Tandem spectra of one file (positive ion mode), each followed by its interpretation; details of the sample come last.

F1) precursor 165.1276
(165.1276 92%) <C11H17O+ precursor>
(147.1170 100%) <C11H15+>
(142.0351 12%)
(123.1169 8%) <C9H15+>
(123.0806 5%) <C8H11O+>
(121.1013 48%) <C9H13+>
(119.0857 34%) <C9H11+>
(119.0190 6%)
(109.0648 5%) <C7H9O+>
(107.0857 20%) <C8H11+>
(105.0700 38%) <C8H9+>
(101.0253 4%)
(95.0857 11%) <C7H11+>
(93.0700 16%) <C7H9+>
(91.0543 16%) <C7H7+>
(81.0702 39%) <C6H9+>
(79.0545 10%) <C6H7+>
(67.0546 10%) <C5H7+>
Call: The ion is C11H17O+. May be an in-source fragment. Retention 513 s.

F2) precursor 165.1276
(165.1276 92%) <C11H17O+ precursor>
(147.1170 100%) <C11H15+>
(142.0351 11%)
(123.1170 8%) <C9H15+>
(123.0806 5%) <C8H11O+>
(121.1013 43%) <C9H13+>
(119.0856 32%) <C9H11+>
(119.0191 5%)
(109.0649 5%) <C7H9O+>
(107.0857 20%) <C8H11+>
(105.0700 36%) <C8H9+>
(95.0856 11%) <C7H11+>
(93.0700 19%) <C7H9+>
(91.0544 14%) <C7H7+>
(83.0494 5%) <C5H7O+>
(81.0701 40%) <C6H9+>
(79.0545 9%) <C6H7+>
(67.0546 11%) <C5H7+>
Call: The ion is C11H17O+. Retention 506 s.

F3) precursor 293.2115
(293.2116 100%) <C18H29O3+ precursor>
(275.2012 94%) <C18H27O2+>
(159.1173 25%) <C12H15+>
(151.1118 50%) <C10H15O+>
(149.0961 32%) <C10H13O+>
(147.1170 33%) <C11H15+>
(133.1013 40%) <C10H13+>
(121.1012 27%) <C9H13+>
(119.0858 45%) <C9H11+>
(109.0652 28%) <C7H9O+>
(107.0857 40%) <C8H11+>
(105.0700 34%) <C8H9+>
(95.0856 39%) <C7H11+>
(95.0493 27%) <C6H7O+>
(93.0701 34%) <C7H9+>
(81.0701 73%) <C6H9+>
(79.0545 26%) <C6H7+>
(67.0547 29%) <C5H7+>
Call: The ion is C18H29O3+. Retention 511 s.

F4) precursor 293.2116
(293.2116 31%) <C18H29O3+ precursor>
(275.2011 100%) <C18H27O2+>
(149.0964 17%) <C10H13O+>
(147.1170 22%) <C11H15+>
(145.1013 16%) <C11H13+>
(133.1013 28%) <C10H13+>
(125.0962 19%) <C8H13O+>
(121.1014 18%) <C9H13+>
(119.0857 26%) <C9H11+>
(107.0857 57%) <C8H11+>
(105.0701 25%) <C8H9+>
(97.1014 20%) <C7H13+>
(95.0857 22%) <C7H11+>
(93.0701 20%) <C7H9+>
(81.0702 40%) <C6H9+>
(79.0546 19%) <C6H7+>
(69.0703 16%) <C5H9+>
(67.0547 20%) <C5H7+>
Call: The ion is C18H29O3+. Retention 516 s.

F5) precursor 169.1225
(169.1220 14%) <C10H17O2+ precursor>
(151.1119 13%) <C10H15O+>
(133.1011 8%) <C10H13+>
(123.1168 18%) <C9H15+>
(123.0806 19%) <C8H11O+>
(111.0441 9%) <C6H7O2+>
(109.1013 28%) <C8H13+>
(109.0650 89%) <C7H9O+>
(107.0857 18%) <C8H11+>
(95.0855 15%) <C7H11+>
(95.0492 10%) <C6H7O+>
(93.0701 10%) <C7H9+>
(91.0544 8%) <C7H7+>
(81.0701 45%) <C6H9+>
(71.0495 100%) <C4H7O+>
(70.0656 14%)
(69.0703 17%) <C5H9+>
(67.0546 29%) <C5H7+>
Call: Formula only (level 4): ion C10H17O2+; adduct uncertain. Retention 512 s.

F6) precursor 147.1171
(147.1170 100%) <C11H15+ precursor>
(145.1013 2%)
(124.0149 3%)
(123.9641 3%)
(119.0857 66%) <C9H11+>
(105.0700 69%) <C8H9+>
(93.0701 2%)
(91.0544 28%) <C7H7+>
(81.0701 3%) <C6H9+>
(79.0545 3%) <C6H7+>
(69.0701 2%)
(67.0546 5%) <C5H7+>
(55.0548 2%)
Call: The ion is C11H15+. Retention 508 s.

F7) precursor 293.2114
(293.2117 91%) <C18H29O3+ precursor>
(275.2011 100%) <C18H27O2+>
(163.1121 21%) <C11H15O+>
(151.1120 43%) <C10H15O+>
(149.0963 37%) <C10H13O+>
(147.1173 23%) <C11H15+>
(145.1014 21%) <C11H13+>
(133.1014 40%) <C10H13+>
(119.0856 50%) <C9H11+>
(109.1013 23%) <C8H13+>
(107.0857 39%) <C8H11+>
(105.0700 29%) <C8H9+>
(95.0857 37%) <C7H11+>
(95.0494 29%) <C6H7O+>
(93.0700 25%) <C7H9+>
(81.0702 60%) <C6H9+>
(79.0545 28%) <C6H7+>
(67.0546 32%) <C5H7+>
Call: The ion is C18H29O3+. Retention 500 s.

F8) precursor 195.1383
(195.1382 48%) <C12H19O2+ precursor>
(177.1277 20%) <C12H17O+>
(159.1172 35%) <C12H15+>
(149.1328 41%) <C11H17+>
(135.1170 49%) <C10H15+>
(133.1014 45%) <C10H13+>
(131.0858 19%) <C10H11+>
(121.1012 16%) <C9H13+>
(117.0701 17%) <C9H9+>
(107.0857 33%) <C8H11+>
(95.0857 33%) <C7H11+>
(93.0701 63%) <C7H9+>
(91.0544 28%) <C7H7+>
(83.0859 15%) <C6H11+>
(81.0702 100%) <C6H9+>
(79.0546 31%) <C6H7+>
(69.0703 16%) <C5H9+>
(67.0547 58%) <C5H7+>
Call: The ion is C12H19O2+. Retention 519 s.

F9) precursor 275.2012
(275.2018 100%) <C18H27O2+ precursor>
(257.1901 12%) <C18H25O+>
(159.1166 9%) <C12H15+>
(147.1170 21%) <C11H15+>
(145.1010 12%) <C11H13+>
(133.1014 29%) <C10H13+>
(131.0859 12%) <C10H11+>
(121.1016 8%) <C9H13+>
(119.0857 27%) <C9H11+>
(117.0704 8%) <C9H9+>
(107.0853 10%) <C8H11+>
(105.0701 24%) <C8H9+>
(95.0854 12%) <C7H11+>
(93.0699 14%) <C7H9+>
(91.0542 15%) <C7H7+>
(81.0702 19%) <C6H9+>
(79.0546 9%) <C6H7+>
(67.0549 9%) <C5H7+>
Call: The ion is C18H27O2+. Retention 506 s.

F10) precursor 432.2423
(432.2423 9%) <C21H38NO6S+ precursor>
(414.2313 17%) <C21H36NO5S+>
(293.2114 100%) <C18H29O3+>
(288.1270 16%) <C13H22NO4S+>
(275.2012 10%) <C18H27O2+>
(242.1212 19%) <C12H20NO2S+>
(228.1055 33%) <C11H18NO2S+>
(216.1054 10%) <C10H18NO2S+>
(211.1332 8%) <C12H19O3+>
(173.1175 22%) <C9H17O3+>
(155.1069 17%) <C9H15O2+>
(151.1118 8%) <C10H15O+>
(146.0272 57%) <C5H8NO2S+>
(139.1118 27%) <C9H15O+>
(125.0960 7%) <C8H13O+>
(122.0271 19%) <C3H8NO2S+>
(109.1014 13%) <C8H13+>
(100.0217 13%) <C4H6NS+>
Call: Tentative composition C21H38NO6S+. Another ion of the same compound would help confirm this. Retention 513 s.

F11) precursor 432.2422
(414.2305 7%) <C21H36NO5S+>
(311.2222 8%) <C18H31O4+>
(300.1269 8%) <C14H22NO4S+>
(293.2114 55%) <C18H29O3+>
(288.1266 8%) <C13H22NO4S+>
(275.2009 7%) <C18H27O2+>
(242.1211 17%) <C12H20NO2S+>
(216.1056 32%) <C10H18NO2S+>
(173.1175 74%) <C9H17O3+>
(170.0999 7%) <C9H16NS+>
(155.1068 57%) <C9H15O2+>
(151.1119 11%) <C10H15O+>
(146.0272 45%) <C5H8NO2S+>
(139.1119 100%) <C9H15O+>
(109.1013 31%) <C8H13+>
(100.0216 9%) <C4H6NS+>
(95.0856 8%) <C7H11+>
(67.0547 13%) <C5H7+>
Call: Tentative composition C21H38NO6S+. Another ion of the same compound would help confirm this. Retention 502 s.

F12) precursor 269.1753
(269.1751 100%) <C15H25O4+ precursor>
(195.1383 22%) <C12H19O2+>
(177.1273 25%) <C12H17O+>
(159.1171 56%) <C12H15+>
(149.1328 59%) <C11H17+>
(135.1169 23%) <C10H15+>
(133.1013 23%) <C10H13+>
(131.0856 20%) <C10H11+>
(121.1013 29%) <C9H13+>
(107.0858 41%) <C8H11+>
(97.0649 23%) <C6H9O+>
(95.0856 27%) <C7H11+>
(93.0701 77%) <C7H9+>
(83.0858 23%) <C6H11+>
(81.0702 99%) <C6H9+>
(79.0546 37%) <C6H7+>
(69.0703 23%) <C5H9+>
(67.0547 62%) <C5H7+>
Call: The ion is C15H25O4+. Retention 512 s.

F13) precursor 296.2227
(251.1646 13%) <C15H23O3+>
(233.1539 5%) <C15H21O2+>
(195.1018 19%) <C11H15O3+>
(177.0916 2%)
(167.1073 2%)
(153.0912 18%) <C9H13O2+>
(135.0806 100%) <C9H11O+>
(125.0963 8%) <C8H13O+>
(107.0856 3%)
(93.0701 2%)
Call: Tentative composition C17H30NO3+. Retention 513 s.

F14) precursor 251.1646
(251.1640 26%) <C15H23O3+ precursor>
(233.1546 24%) <C15H21O2+>
(215.1434 13%) <C15H19O+>
(195.1020 14%) <C11H15O3+>
(173.1329 8%) <C13H17+>
(167.1073 8%) <C10H15O2+>
(153.0914 40%) <C9H13O2+>
(145.1013 8%) <C11H13+>
(135.0807 100%) <C9H11O+>
(125.0960 21%) <C8H13O+>
(125.0599 8%) <C7H9O2+>
(123.0807 13%) <C8H11O+>
(107.0854 15%) <C8H11+>
(99.0806 9%) <C6H11O+>
(99.0442 11%) <C5H7O2+>
(95.0857 8%) <C7H11+>
(93.0700 9%) <C7H9+>
(83.0494 61%) <C5H7O+>
Call: C15H23O3+; most likely C15H22O3 as [M+H]+. No structure assigned. Retention 518 s.
Structure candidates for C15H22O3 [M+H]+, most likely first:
  19% CC(C)=CC(=O)CC(C)C1CC2OOC1C=C2C
  81% not listed

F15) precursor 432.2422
(414.2319 10%) <C21H36NO5S+>
(311.2217 16%) <C18H31O4+>
(293.2114 88%) <C18H29O3+>
(288.1263 15%) <C13H22NO4S+>
(275.2010 16%) <C18H27O2+>
(242.1213 23%) <C12H20NO2S+>
(173.1175 67%) <C9H17O3+>
(165.1279 10%) <C11H17O+>
(155.1069 52%) <C9H15O2+>
(151.1119 20%) <C10H15O+>
(146.0272 43%) <C5H8NO2S+>
(139.1119 100%) <C9H15O+>
(109.1014 33%) <C8H13+>
(100.0216 9%) <C4H6NS+>
(95.0856 11%) <C7H11+>
(88.0395 19%) <C3H6NO2+>
(71.0859 12%) <C5H11+>
(67.0548 10%) <C5H7+>
Call: The ion is C21H38NO6S+. Another ion of the same compound would help confirm this. Retention 507 s.

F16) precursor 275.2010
(275.2010 100%) <C18H27O2+ precursor>
(257.1904 10%) <C18H25O+>
(159.1168 8%) <C12H15+>
(147.1170 22%) <C11H15+>
(145.1012 13%) <C11H13+>
(133.1015 28%) <C10H13+>
(131.0859 10%) <C10H11+>
(121.1013 9%) <C9H13+>
(119.0857 23%) <C9H11+>
(109.1015 9%) <C8H13+>
(107.0857 11%) <C8H11+>
(105.0700 23%) <C8H9+>
(95.0856 12%) <C7H11+>
(93.0702 11%) <C7H9+>
(91.0542 16%) <C7H7+>
(81.0701 18%) <C6H9+>
(79.0546 9%) <C6H7+>
(69.0704 8%) <C5H9+>
Call: The ion is C18H27O2+. Retention 501 s.

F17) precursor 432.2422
(432.2424 10%) <C21H38NO6S+ precursor>
(414.2316 4%) <C21H36NO5S+>
(311.2231 4%) <C18H31O4+>
(293.2117 38%) <C18H29O3+>
(288.1268 12%) <C13H22NO4S+>
(275.2015 6%) <C18H27O2+>
(242.1213 16%) <C12H20NO2S+>
(228.1052 5%) <C11H18NO2S+>
(216.1058 38%) <C10H18NO2S+>
(173.1177 16%) <C9H17O3+>
(170.1000 7%) <C9H16NS+>
(155.1070 12%) <C9H15O2+>
(151.1118 5%) <C10H15O+>
(146.0273 100%) <C5H8NO2S+>
(139.1120 21%) <C9H15O+>
(109.1014 7%) <C8H13+>
(100.0217 24%) <C4H6NS+>
(67.0547 4%)
Call: Tentative composition C21H38NO6S+. Another ion of the same compound would help confirm this. Retention 519 s.

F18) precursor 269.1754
(269.1750 100%) <C15H25O4+ precursor>
(195.1379 19%) <C12H19O2+>
(177.1276 31%) <C12H17O+>
(159.1170 53%) <C12H15+>
(149.1327 55%) <C11H17+>
(135.1169 19%) <C10H15+>
(133.1012 26%) <C10H13+>
(131.0857 18%) <C10H11+>
(121.1014 21%) <C9H13+>
(107.0856 41%) <C8H11+>
(95.0857 23%) <C7H11+>
(93.0701 69%) <C7H9+>
(91.0544 19%) <C7H7+>
(83.0857 25%) <C6H11+>
(81.0702 89%) <C6H9+>
(79.0545 28%) <C6H7+>
(69.0704 18%) <C5H9+>
(67.0547 61%) <C5H7+>
Call: The ion is C15H25O4+. Retention 517 s.

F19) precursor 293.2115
(293.2110 59%) <C18H29O3+ precursor>
(275.2010 100%) <C18H27O2+>
(151.1117 26%) <C10H15O+>
(147.1169 28%) <C11H15+>
(145.1012 21%) <C11H13+>
(133.1013 37%) <C10H13+>
(121.1012 24%) <C9H13+>
(119.0857 45%) <C9H11+>
(109.1013 21%) <C8H13+>
(109.0650 25%) <C7H9O+>
(107.0857 39%) <C8H11+>
(105.0701 36%) <C8H9+>
(95.0857 34%) <C7H11+>
(93.0700 39%) <C7H9+>
(91.0545 27%) <C7H7+>
(81.0702 82%) <C6H9+>
(79.0545 28%) <C6H7+>
(67.0546 32%) <C5H7+>
Call: The ion is C18H29O3+. Retention 505 s.

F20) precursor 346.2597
(293.2113 12%) <C18H29O3+>
(275.2013 43%) <C18H27O2+>
(195.1385 17%)
(189.1126 16%) <C9H17O4+>
(173.1177 100%) <C9H17O3+>
(155.1070 82%) <C9H15O2+>
(133.1016 19%) <C10H13+>
(125.0964 21%) <C8H13O+>
(109.1014 55%) <C8H13+>
(107.0857 31%) <C8H11+>
(97.1015 13%) <C7H13+>
(95.0858 19%) <C7H11+>
(93.0701 12%) <C7H9+>
(83.0858 11%) <C6H11+>
(81.0702 22%) <C6H9+>
(79.0546 11%) <C6H7+>
(69.0704 11%) <C5H9+>
(67.0547 29%) <C5H7+>
Call: C18H36NO5+; most likely C18H32O5 as [M+NH4]+. No structure assigned. Retention 516 s.

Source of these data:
Source given for the study: 818|Bacteroides thetaiotaomicron
MS platform: Q Exactive
Study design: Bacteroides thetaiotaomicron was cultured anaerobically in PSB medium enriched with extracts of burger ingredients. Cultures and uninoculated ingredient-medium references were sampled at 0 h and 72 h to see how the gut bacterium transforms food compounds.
Sample metadata: medium: PSB; treatment: Pickles extract; time: 72 h; extract: C18 SPE, methanol-water (1:1); method: C18 reverse phase, positive mode, Q Exactive
Title: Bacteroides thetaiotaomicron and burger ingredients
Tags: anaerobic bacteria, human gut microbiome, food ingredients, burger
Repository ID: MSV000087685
